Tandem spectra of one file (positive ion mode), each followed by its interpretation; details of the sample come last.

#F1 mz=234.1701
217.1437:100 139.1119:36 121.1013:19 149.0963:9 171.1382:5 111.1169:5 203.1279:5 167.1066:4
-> Ion formula C11H24NO4+; adduct and structure open. (p = 1.00). It comes off at 16.6 min.

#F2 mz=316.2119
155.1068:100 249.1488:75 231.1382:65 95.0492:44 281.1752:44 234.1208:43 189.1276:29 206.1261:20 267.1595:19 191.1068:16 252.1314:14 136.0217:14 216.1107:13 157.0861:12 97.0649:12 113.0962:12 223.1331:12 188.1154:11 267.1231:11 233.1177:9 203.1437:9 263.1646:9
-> Ion C16H30NO5+, likely [M+NH4]+ of C16H26O5; structure open. (p = 0.96). It comes off at 16.5 min.

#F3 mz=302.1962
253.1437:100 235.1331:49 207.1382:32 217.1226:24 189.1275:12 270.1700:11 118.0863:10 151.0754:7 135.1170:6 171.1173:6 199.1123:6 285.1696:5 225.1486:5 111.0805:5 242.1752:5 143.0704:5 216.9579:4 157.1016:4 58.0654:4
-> Ion formula C15H28NO5+; adduct and structure open. (p = 1.00). It comes off at 16.5 min.

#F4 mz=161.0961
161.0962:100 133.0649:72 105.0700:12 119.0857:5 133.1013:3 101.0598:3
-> Ion formula C11H13O+; adduct and structure open. (p = 1.00). It comes off at 16.6 min.

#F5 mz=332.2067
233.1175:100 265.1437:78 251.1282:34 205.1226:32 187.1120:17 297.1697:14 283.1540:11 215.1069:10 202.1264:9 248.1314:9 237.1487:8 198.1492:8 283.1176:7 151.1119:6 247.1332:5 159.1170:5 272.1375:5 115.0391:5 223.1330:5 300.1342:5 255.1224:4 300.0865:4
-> Ion C16H30NO6+, likely [M+NH4]+ of C16H26O6; structure open. (p = 0.95). It comes off at 16.5 min.

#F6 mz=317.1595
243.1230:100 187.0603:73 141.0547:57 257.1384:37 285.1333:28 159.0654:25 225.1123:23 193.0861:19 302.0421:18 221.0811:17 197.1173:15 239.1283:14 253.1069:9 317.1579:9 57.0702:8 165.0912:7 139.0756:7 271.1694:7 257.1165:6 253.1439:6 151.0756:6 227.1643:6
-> Ion C15H25O7+, likely [M+H]+ of C15H24O7; structure open. (p = 0.73). It comes off at 16.2 min.

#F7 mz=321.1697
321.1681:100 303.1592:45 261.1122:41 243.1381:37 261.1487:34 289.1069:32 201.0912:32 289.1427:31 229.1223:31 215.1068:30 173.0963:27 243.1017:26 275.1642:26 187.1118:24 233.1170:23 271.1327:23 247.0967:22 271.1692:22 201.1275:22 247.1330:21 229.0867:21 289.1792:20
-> Best ion formula, uncertain: C18H25O5+. (p = 0.80). It comes off at 16.4 min.

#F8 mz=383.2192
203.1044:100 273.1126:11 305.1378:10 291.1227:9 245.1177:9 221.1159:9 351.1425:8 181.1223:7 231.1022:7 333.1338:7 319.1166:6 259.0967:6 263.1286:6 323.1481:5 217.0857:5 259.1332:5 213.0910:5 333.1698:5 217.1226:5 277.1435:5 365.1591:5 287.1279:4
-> Ion formula C22H32NaO4+; adduct and structure open. (p = 0.99). It comes off at 16.4 min.

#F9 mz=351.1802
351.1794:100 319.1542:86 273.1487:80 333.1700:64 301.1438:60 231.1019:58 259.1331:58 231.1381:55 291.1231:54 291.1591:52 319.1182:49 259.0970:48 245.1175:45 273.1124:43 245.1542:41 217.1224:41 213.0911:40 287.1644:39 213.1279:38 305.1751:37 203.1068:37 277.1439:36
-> Ion C19H27O6+, likely [M+H]+ of C19H26O6; structure open. (p = 0.87). It comes off at 16.5 min.

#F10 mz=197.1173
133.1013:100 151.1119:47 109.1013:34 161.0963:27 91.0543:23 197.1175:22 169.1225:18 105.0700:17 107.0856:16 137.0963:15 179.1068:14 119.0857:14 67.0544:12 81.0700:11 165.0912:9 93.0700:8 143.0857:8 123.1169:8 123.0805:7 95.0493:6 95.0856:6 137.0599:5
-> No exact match. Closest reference: Sebacic acid, O=C(O)CCCCCCCCC(=O)O ([M+H-H2O]+ 185.1172), shifted by +12.0000 (+C). That gives C11H17O3+. Treat the relationship as a lead only. It comes off at 16.5 min.

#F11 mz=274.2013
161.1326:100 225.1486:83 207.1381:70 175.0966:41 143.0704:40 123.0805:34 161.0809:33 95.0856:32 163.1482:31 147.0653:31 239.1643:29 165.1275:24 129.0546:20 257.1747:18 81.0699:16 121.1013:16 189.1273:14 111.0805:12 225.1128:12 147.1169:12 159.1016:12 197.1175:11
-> Ion formula C14H28NO4+; adduct and structure open. (p = 1.00). It comes off at 16.3 min.

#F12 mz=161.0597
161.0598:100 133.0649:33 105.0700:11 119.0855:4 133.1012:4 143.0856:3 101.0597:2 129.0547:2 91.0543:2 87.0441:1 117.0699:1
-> Ion formula C10H9O2+; adduct and structure open. (p = 1.00). It comes off at 16.6 min.

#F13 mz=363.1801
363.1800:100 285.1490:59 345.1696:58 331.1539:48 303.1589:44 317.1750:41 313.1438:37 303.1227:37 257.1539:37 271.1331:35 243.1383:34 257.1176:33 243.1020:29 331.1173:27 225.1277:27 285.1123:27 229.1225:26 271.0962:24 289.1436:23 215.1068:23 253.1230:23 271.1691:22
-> Ion formula C20H27O6+; adduct and structure open. (p = 1.00). It comes off at 16.6 min.

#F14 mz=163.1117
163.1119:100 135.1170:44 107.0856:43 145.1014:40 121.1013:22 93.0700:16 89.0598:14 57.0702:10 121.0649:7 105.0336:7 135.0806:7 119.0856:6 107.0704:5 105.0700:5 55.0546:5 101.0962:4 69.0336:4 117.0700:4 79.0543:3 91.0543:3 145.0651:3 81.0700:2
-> Ion formula C11H15O+; adduct and structure open. (p = 1.00). It comes off at 16.4 min.

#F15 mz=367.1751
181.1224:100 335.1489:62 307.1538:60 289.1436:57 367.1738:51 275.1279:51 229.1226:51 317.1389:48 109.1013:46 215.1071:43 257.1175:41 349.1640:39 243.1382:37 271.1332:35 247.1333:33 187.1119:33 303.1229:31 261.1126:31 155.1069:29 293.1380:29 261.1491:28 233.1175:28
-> Ion C19H27O7+, likely [M+H]+ of C19H26O7; structure open. (p = 0.95). It comes off at 16.4 min.

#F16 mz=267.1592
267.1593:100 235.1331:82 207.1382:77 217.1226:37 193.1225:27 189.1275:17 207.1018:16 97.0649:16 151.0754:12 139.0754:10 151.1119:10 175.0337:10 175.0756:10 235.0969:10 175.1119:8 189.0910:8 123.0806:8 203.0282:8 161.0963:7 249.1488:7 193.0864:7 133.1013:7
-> Level 3: related to the [M+H]+ ion of Methyl jasmonate, CCC=CCC1C(=O)CCC1CC(=O)OC, with +C2H2O (+42.0106 Da). So [M+H]+ of C15H22O4. The scaffold is a hypothesis. It comes off at 16.3 min.

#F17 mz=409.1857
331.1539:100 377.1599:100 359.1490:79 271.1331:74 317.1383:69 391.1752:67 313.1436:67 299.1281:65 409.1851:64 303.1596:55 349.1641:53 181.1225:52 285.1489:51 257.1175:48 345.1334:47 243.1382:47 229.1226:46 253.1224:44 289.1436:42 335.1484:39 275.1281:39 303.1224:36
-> Ion C21H29O8+, likely [M+H]+ of C21H28O8; structure open. (p = 0.93). It comes off at 16.5 min.

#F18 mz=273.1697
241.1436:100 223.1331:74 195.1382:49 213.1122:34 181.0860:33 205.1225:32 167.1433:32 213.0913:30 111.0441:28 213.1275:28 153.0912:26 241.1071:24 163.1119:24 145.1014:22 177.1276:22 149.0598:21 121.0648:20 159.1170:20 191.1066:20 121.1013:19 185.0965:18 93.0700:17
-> Ion C14H25O5+, likely [M+H]+ of C14H24O5; structure open. (p = 0.94). It comes off at 16.5 min.

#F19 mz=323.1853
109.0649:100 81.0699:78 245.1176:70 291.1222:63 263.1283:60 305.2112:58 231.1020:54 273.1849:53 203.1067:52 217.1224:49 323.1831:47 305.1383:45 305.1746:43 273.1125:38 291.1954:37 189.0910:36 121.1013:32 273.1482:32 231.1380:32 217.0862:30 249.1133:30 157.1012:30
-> Ion formula C18H27O5+; adduct and structure open. Another ion of the same compound would help confirm this. (p = 0.90). It comes off at 16.3 min.

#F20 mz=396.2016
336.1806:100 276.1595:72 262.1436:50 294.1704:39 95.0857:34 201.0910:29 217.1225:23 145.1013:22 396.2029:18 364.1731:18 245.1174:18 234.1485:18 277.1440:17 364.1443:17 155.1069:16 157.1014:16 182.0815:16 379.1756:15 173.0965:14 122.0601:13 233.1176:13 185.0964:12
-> Ion formula C20H30NO7+; adduct and structure open. (p = 1.00). It comes off at 16.6 min.

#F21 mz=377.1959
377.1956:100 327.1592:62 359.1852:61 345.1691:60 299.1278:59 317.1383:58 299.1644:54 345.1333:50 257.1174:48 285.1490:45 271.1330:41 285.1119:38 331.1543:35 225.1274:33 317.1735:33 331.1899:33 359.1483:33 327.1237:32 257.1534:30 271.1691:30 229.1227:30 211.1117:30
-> Ion C21H29O6+, likely [M+H]+ of C21H28O6; structure open. (p = 0.89). It comes off at 16.5 min.

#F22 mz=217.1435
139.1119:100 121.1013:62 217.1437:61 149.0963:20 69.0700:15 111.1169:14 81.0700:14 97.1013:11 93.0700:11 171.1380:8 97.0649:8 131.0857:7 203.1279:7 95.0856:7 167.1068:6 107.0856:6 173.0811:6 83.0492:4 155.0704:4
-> Putatively 10-Methoxy-10-oxodecanoic acid (C11H20O4, [M+H]+): COC(=O)CCCCCCCCC(=O)O. Belongs to Hydroxy acids and derivatives. It comes off at 16.6 min.

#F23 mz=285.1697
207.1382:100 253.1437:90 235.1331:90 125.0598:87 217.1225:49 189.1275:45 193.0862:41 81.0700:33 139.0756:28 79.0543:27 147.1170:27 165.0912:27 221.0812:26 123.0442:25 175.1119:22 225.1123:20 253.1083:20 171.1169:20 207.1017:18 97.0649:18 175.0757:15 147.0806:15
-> Ion C15H25O5+, likely [M+H]+ of C15H24O5; structure open. (p = 0.92). It comes off at 16.3 min.

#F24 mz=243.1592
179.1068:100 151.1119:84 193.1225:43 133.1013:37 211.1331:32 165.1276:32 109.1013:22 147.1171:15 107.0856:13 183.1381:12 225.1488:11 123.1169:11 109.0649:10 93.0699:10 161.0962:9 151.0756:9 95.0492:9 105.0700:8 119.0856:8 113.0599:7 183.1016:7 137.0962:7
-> Ion formula C13H23O4+; adduct and structure open. (p = 1.00). It comes off at 16.3 min.

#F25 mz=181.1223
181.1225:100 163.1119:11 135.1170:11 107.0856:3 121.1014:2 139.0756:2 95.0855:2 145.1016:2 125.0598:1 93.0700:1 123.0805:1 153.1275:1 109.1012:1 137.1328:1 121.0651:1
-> Level 2: Dihydroactinidiolide | C11H16O2 | [M+H]+ | CC1(C)CCCC2(C)OC(=O)C=C12. It comes off at 16.5 min.

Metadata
Listed for the study as a whole: Synechococcus, environmental samples
Instrument: Q Exactive HF
Preparation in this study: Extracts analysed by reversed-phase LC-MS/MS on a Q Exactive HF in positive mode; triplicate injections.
Method: positive mode LC-MS/MS, Q Exactive HF
Dataset: DOM Interlab-LCMS 2021 - Lab24
Tags: InterLab Study, DOM
